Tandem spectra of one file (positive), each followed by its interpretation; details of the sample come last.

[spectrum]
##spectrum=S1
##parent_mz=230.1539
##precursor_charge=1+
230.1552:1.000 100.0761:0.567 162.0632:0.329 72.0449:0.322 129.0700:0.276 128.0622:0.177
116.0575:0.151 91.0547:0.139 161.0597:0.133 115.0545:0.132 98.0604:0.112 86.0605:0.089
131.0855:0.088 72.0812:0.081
Composition C15H20NO+; not identified further. Estimated probability 0.97. RT = 1.1 min Collision energy 57.
Fragment ions: 72.0449 = C3H6NO+; 72.0812 = C4H10N+; 86.0605 = C4H8NO+; 91.0547 = C7H7+; 98.0604 = C5H8NO+; 100.0761 = C5H10NO+; 115.0545 = C9H7+; 128.0622 = C10H8+•; 129.0700 = C10H9+; 131.0855 = C10H11+; 230.1552 = precursor

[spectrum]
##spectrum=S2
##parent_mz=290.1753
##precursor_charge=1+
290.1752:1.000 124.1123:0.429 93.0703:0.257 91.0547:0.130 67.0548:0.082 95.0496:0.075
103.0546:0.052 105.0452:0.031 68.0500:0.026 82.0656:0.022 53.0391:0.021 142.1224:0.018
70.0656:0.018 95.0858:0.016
Composition C17H24NO3+; not identified further. Class: Tropane alkaloids. Estimated probability 1.00. RT = 1.4 min Collision energy 57.
Fragment ions: 53.0391 = C4H5+; 67.0548 = C5H7+; 68.0500 = C4H6N+; 70.0656 = C4H8N+; 82.0656 = C5H8N+; 91.0547 = C7H7+; 93.0703 = C7H9+; 95.0496 = C6H7O+; 103.0546 = C8H7+; 124.1123 = C8H14N+; 142.1224 = C8H16NO+; 290.1752 = precursor

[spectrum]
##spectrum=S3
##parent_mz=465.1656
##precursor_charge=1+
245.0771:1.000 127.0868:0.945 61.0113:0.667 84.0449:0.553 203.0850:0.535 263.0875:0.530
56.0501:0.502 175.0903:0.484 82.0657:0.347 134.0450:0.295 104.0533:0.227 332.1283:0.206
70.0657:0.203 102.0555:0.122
Likely formula C17H28N4O9S ([M+H]+, ion C17H29N4O9S+). Class: Polypeptides. Estimated probability 0.95. RT = 2.8 min Collision energy 57.
Structure candidates for C17H28N4O9S [M+H]+, most likely first: CSCCC(NC(=O)C(C)N)C(=O)NC(CCC(=O)O)C(=O)NC(CC(=O)O)C(=O)O (in silico), p=18%; something else, p=82%
Fragment ions: 56.0501 = C3H6N+; 61.0113 = C2H5S+; 70.0657 = C4H8N+; 82.0657 = C5H8N+; 84.0449 = C4H6NO+; 102.0555 = C4H8NO2+; 104.0533 = C4H10NS+; 127.0868 = C6H11N2O+; 134.0450 = C4H8NO4+; 175.0903 = C7H15N2OS+; 245.0771 = C9H13N2O6+; 263.0875 = C9H15N2O7+; 332.1283 = C13H22N3O5S+

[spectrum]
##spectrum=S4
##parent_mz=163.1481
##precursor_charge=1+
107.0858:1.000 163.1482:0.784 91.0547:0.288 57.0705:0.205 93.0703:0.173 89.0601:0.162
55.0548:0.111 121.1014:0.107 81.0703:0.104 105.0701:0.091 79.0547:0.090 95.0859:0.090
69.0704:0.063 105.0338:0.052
Composition C12H19+; not identified further. Estimated probability 0.99. RT = 1.5 min Collision energy 57.
Fragment ions: 55.0548 = C4H7+; 57.0705 = C4H9+; 69.0704 = C5H9+; 79.0547 = C6H7+; 81.0703 = C6H9+; 91.0547 = C7H7+; 93.0703 = C7H9+; 95.0859 = C7H11+; 105.0701 = C8H9+; 107.0858 = C8H11+; 121.1014 = C9H13+; 163.1482 = precursor

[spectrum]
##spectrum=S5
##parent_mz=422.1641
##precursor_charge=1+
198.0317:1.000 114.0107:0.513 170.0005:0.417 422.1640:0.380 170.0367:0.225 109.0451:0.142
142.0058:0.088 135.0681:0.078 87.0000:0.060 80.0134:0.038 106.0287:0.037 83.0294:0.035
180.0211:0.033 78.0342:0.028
[M+H]+ of Mosapride (C21H25ClFN3O3); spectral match. CCOc1cc(N)c(Cl)cc1C(=O)NCC1CN(Cc2ccc(F)cc2)CCO1. Compound class: Phenol ethers. RT = 0.4 min Collision energy 57.
Fragment ions: 80.0134 = C4H2NO+; 83.0294 = C5H4F+; 106.0287 = C6H4NO+; 109.0451 = C7H6F+ fluorobenzyl; 135.0681 = C5H12ClN2+; 422.1640 = precursor

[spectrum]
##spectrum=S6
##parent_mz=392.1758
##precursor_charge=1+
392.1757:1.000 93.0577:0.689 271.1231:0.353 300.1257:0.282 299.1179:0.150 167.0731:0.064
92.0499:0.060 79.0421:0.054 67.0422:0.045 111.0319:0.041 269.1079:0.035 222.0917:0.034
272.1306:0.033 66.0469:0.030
Neutral formula C26H21N3O ([M+H]+); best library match Linopirdine, SMILES O=C1N(c2ccccc2)c2ccccc2C1(Cc1ccncc1)Cc1ccncc1. Compound class: Organoheterocyclic compounds > Indoles and derivatives. RT = 0.4 min Collision energy 57.
Fragment ions: 92.0499 = C6H6N+ (piece *Cc1ccncc1); 93.0577 = C6H7N+•; 222.0917 = C15H12NO+; 269.1079 = C19H13N2+; 271.1231 = C19H15N2+; 299.1179 = C20H15N2O+ (piece *C1(Cc2ccncc2)C(=O)N(c2ccccc2)c2ccccc21); 300.1257 = C20H16N2O+•; 392.1757 = precursor

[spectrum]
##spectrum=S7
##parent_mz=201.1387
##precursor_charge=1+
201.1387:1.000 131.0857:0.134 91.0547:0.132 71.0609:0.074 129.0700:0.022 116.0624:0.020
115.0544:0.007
[M+H]+ of tetrahydrozoline (C13H16N2); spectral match. c1ccc2c(c1)CCCC2C1=NCCN1. RT = 0.9 min Collision energy 57.
Fragment ions: 71.0609 = C3H7N2+; 91.0547 = C7H7+ benzyl/tropylium; 115.0544 = C9H7+; 116.0624 = C9H8+•; 129.0700 = C10H9+; 131.0857 = C10H11+ (piece *C1CCCc2ccccc21); 201.1387 = precursor

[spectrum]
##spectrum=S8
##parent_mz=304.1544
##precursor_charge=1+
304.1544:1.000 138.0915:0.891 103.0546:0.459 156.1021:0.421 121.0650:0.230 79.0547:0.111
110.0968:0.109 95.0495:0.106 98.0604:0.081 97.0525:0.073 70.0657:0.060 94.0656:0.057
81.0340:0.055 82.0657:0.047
Likely formula C17H21NO4 ([M+H]+, ion C17H22NO4+). Estimated probability 1.00. RT = 1.4 min Collision energy 57.
Structure candidates for C17H21NO4 [M+H]+, most likely first: CN1C2CC(OC(=O)C(O)Cc3ccccc3)CC1C1OC12, p=5%; CN1CCC(OC(=O)C(CO)c2ccccc2)CC1C1=CO1, p=4%; CN1C2CC3CC1C(O3)C2OC(=O)C(CO)c1ccccc1 (in silico), p=4%; something else, p=87%
Fragment ions: 70.0657 = C4H8N+; 79.0547 = C6H7+; 81.0340 = C5H5O+; 82.0657 = C5H8N+; 94.0656 = C6H8N+; 95.0495 = C6H7O+; 98.0604 = C5H8NO+; 103.0546 = C8H7+; 110.0968 = C7H12N+; 121.0650 = C8H9O+; 138.0915 = C8H12NO+; 156.1021 = C8H14NO2+; 304.1544 = precursor

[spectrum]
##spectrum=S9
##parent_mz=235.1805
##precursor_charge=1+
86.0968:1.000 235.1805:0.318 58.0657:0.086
Likely formula C14H22N2O ([M+H]+, ion C14H23N2O+). Estimated probability 0.99. RT = 0.7 min Collision energy 57.
Fragment ions: 58.0657 = C3H8N+; 86.0968 = C5H12N+; 235.1805 = precursor

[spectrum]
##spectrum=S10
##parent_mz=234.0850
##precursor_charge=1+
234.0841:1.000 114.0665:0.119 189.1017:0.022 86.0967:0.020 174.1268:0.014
Likely formula C9H13N3O3 ([M+Na]+, ion C9H13N3NaO3+). Class: Carboxylic acids and derivatives. This ion alone may not settle the call. Estimated probability 0.91. RT = 1.4 min Collision energy 57.
Fragment ions: 86.0967 = C5H12N+; 114.0665 = C4H8N3O+; 234.0841 = precursor

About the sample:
MS platform: Thermo Q Exactive HF hybrid Orbitrap
Preparation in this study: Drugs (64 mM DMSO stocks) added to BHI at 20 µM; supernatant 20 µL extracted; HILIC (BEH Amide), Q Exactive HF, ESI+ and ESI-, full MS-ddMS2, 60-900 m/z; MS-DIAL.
Sample: run type: pooled QC; material: Media; chromatography: HILIC; ACQUITY UPLC BEH Amide (150 x 2.1mm,1.7um); factor: Pool; sample source: bacterial growth media
Study: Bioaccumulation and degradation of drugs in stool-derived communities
